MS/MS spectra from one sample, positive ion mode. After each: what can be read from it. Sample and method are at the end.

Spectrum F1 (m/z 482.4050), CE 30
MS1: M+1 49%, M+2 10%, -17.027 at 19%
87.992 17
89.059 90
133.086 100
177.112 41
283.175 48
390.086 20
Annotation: C25H56NO7+; most likely C25H52O7 as [M+NH4]+. No structure assigned. Likely class: Organooxygen compounds. Estimated probability 0.92. Observed at 16.7 min.
Chance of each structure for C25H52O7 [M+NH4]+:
  CCCCCCCCCCCCCOCCOCCOCCOCCOCCOCCO (28%)
  CCCCCCCCCCCC(C)OCCOCCOCCOCCOCCOCCO (in silico) (6%)
  something else (66%)
Peak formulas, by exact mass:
  283.175 C12H27O7+

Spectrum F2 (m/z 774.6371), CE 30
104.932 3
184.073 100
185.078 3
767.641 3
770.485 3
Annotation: C44H89NO7P+; most likely C44H88NO7P as [M+H]+. No structure assigned. Estimated probability 0.92. Observed at 16.7 min.
Peak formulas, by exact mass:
  184.073 C5H15NO4P+

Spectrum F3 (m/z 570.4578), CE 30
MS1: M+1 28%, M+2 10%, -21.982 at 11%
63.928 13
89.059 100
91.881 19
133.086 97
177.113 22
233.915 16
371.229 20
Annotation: C29H64NO9+; most likely C29H60O9 as [M+NH4]+. No structure assigned. Likely class: Organooxygen compounds. Estimated probability 0.94. Observed at 16.7 min.
Chance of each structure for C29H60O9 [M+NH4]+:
  CCCCCCCCCCCC(C)OCCOCCOCCOCCOCCOCCOCCOCCO (26%)
  CCCCCCCCCCCCCOCCOCCOCCOCCOCCOCCOCCOCCO (14%)
  CCCCCCCCCCC(CC)OCCOCCOCCOCCOCCOCCOCCOCCO (in silico) (4%)
  CCCCCCC(CCCCCC)OCCOCCOCCOCCOCCOCCOCCOCCO (in silico) (3%)
  something else (53%)
Peak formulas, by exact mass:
  89.059 C4H9O2+
  133.086 C6H13O3+
  177.113 C8H17O4+

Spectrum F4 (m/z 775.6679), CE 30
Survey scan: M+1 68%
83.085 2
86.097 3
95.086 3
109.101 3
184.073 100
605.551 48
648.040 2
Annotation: Fragments are those of a sphingomyelin. Mass fits SM 39:0;O2, C44H91N2O6P, as [M+H]+. Observed at 16.7 min.
Peak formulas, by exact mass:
  184.073 C5H15NO4P+

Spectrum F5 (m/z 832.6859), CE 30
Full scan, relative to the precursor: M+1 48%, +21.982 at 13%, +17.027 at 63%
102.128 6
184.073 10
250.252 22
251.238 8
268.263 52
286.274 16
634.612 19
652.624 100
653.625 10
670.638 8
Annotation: C47H94NO10+; most likely C47H93NO10 as [M+H]+. No structure assigned. Estimated probability 0.98. Observed at 16.7 min.
Peak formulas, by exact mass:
  102.128 C6H16N+
  250.252 C17H32N+
  268.263 C17H34NO+
  286.274 C17H36NO2+
  634.612 C41H80NO3+
  652.624 C41H82NO4+

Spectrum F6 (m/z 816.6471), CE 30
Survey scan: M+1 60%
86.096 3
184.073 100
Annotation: C46H91NO8P+; most likely C46H90NO8P as [M+H]+. No structure assigned. Estimated probability 1.00. Observed at 16.7 min.
Peak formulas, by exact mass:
  184.073 C5H15NO4P+

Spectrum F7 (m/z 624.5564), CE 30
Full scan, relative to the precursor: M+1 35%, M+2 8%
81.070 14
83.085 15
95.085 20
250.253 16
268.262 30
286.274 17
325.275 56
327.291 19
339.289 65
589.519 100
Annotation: Ion formula C38H74NO5+; adduct and structure open. Likely class: Glycerolipids. Estimated probability 1.00. Observed at 16.7 min.
Peak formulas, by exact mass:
  81.070 C6H9+
  83.085 C6H11+
  95.085 C7H11+
  250.253 C17H32N+
  268.262 C17H34NO+
  286.274 C17H36NO2+
  325.275 C23H35N+•
  327.291 C23H37N+•
  339.289 C21H39O3+
  589.519 C38H69O4+ loss of H2O + NH3

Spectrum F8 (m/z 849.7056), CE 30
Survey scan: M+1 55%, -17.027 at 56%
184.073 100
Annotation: Ion formula C47H98N2O8P+; adduct and structure open. Estimated probability 0.98. Observed at 16.8 min.
Peak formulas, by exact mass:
  184.073 C5H15NO4P+

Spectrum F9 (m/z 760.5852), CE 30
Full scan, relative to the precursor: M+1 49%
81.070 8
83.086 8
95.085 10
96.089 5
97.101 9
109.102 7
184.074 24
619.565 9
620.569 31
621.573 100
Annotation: Ion formula C42H83NO8P+; adduct and structure open. Likely class: Glycerophospholipids. Estimated probability 0.92. Observed at 16.8 min.
Peak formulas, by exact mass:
  81.070 C6H9+
  83.086 C6H11+
  95.085 C7H11+
  97.101 C7H13+
  109.102 C8H13+
  184.074 C5H15NO4P+
  619.565 C40H75O4+

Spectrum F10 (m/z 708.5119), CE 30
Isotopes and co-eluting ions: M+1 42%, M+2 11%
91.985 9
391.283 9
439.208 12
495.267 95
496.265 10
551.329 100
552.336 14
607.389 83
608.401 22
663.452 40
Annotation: No confident match or formula. Observed at 16.8 min.

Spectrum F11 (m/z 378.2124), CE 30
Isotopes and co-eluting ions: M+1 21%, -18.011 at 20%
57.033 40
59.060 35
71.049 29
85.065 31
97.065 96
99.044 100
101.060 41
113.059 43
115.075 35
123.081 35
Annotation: Ion formula C17H32NO8+; adduct and structure open. Estimated probability 0.95. Observed at 16.8 min.
Peak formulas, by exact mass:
  57.033 C3H5O+
  71.049 C4H7O+
  85.065 C5H9O+
  97.065 C6H9O+
  99.044 C5H7O2+
  101.060 C5H9O2+
  113.059 C6H9O2+
  115.075 C6H11O2+
  123.081 C8H11O+

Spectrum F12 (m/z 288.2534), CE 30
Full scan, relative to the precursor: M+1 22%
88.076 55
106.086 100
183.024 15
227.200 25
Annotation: Lauryl diethanolamide, CCCCCCCCCCCC(=O)N(CCO)CCO or a close isomer (C16H33NO3, [M+H]+). Likely class: Fatty Acyls. Estimated probability 0.99. Observed at 16.8 min.
Chance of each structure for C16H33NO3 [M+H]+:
  Lauryl diethanolamide, CCCCCCCCCCCC(=O)N(CCO)CCO (16%)
  something else (84%)
Peak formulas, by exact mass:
  88.076 C4H10NO+
  106.086 C4H12NO2+
  227.200 C14H27O2+ loss of C2H7NO

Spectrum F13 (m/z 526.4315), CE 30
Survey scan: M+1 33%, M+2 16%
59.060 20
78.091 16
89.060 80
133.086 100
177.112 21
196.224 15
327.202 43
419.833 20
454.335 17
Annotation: C27H60NO8+; most likely C27H56O8 as [M+NH4]+. No structure assigned. Estimated probability 0.95. Observed at 16.8 min.
Chance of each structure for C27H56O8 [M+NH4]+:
  CCCCCCCCCCCCCOCCOCCOCCOCCOCCOCCOCCO (19%)
  CCCCCCCCCCCC(C)OCCOCCOCCOCCOCCOCCOCCO (in silico) (10%)
  something else (71%)
Peak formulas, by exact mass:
  454.335 C22H48NO8+ loss of C5H12

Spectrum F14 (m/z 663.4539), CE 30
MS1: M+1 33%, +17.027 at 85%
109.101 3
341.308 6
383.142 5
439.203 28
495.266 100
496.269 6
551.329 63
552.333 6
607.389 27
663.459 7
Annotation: Level 2: Tris(2,4-di-tert-butylphenyl)phosphate | C42H63O4P | [M+H]+ | CC(C)(C)c1ccc(OP(=O)(Oc2ccc(C(C)(C)C)cc2C(C)(C)C)Oc2ccc(C(C)(C)C)cc2C(C)(C)C)c(C(C)(C)C)c1 May be an in-source fragment of F10. Observed at 16.8 min.
Peak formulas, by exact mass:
  439.203 C26H32O4P+
  495.266 C30H40O4P+
  551.329 C34H48O4P+
  607.389 C38H56O4P+ loss of C4H8
  663.459 precursor

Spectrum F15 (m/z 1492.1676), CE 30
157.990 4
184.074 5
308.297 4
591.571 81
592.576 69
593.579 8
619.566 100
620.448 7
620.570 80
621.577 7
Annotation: Unknown. Observed at 16.8 min.

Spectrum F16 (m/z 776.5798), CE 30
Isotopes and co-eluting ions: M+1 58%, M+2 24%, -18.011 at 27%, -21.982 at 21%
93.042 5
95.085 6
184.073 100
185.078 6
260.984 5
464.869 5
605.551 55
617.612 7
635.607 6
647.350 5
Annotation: Lipid PS O-36:1 (C42H82NO9P, [M+H]+); chains and positions are not fixed. Estimated probability 0.92. Observed at 16.8 min.
Peak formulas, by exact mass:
  95.085 C7H11+
  184.073 C5H15NO4P+

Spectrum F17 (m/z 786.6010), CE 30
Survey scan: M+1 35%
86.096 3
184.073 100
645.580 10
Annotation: Ion formula C44H85NO8P+; adduct and structure open. Estimated probability 1.00. Observed at 16.8 min.
Peak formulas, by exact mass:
  184.073 C5H15NO4P+
  645.580 C42H77O4+

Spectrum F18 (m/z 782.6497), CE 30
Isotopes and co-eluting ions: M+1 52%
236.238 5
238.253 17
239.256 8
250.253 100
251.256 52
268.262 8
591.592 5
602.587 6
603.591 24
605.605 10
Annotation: C46H88NO8+; most likely C46H87NO8 as [M+H]+. No structure assigned. Estimated probability 0.93. Observed at 16.8 min.
Peak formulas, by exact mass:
  238.253 C16H32N+
  250.253 C17H32N+
  602.587 C40H76NO2+

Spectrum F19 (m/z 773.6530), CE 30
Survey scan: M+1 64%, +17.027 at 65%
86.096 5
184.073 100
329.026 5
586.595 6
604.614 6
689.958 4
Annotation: SM 39:1;O2, C44H89N2O6P, [M+H]+; sphingomyelin by its class-specific fragments. Observed at 16.8 min.
Peak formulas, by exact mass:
  86.096 C5H12N+
  184.073 C5H15NO4P+

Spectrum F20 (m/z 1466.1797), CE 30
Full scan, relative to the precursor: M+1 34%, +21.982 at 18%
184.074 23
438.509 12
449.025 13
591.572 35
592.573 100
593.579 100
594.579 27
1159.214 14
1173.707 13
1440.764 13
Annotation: Unknown. Observed at 16.8 min.

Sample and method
Acquired on: Thermo Orbitrap ID-X Tribrid
Run type: pooled QC
Method: positive mode lipidomics, C18
Sample: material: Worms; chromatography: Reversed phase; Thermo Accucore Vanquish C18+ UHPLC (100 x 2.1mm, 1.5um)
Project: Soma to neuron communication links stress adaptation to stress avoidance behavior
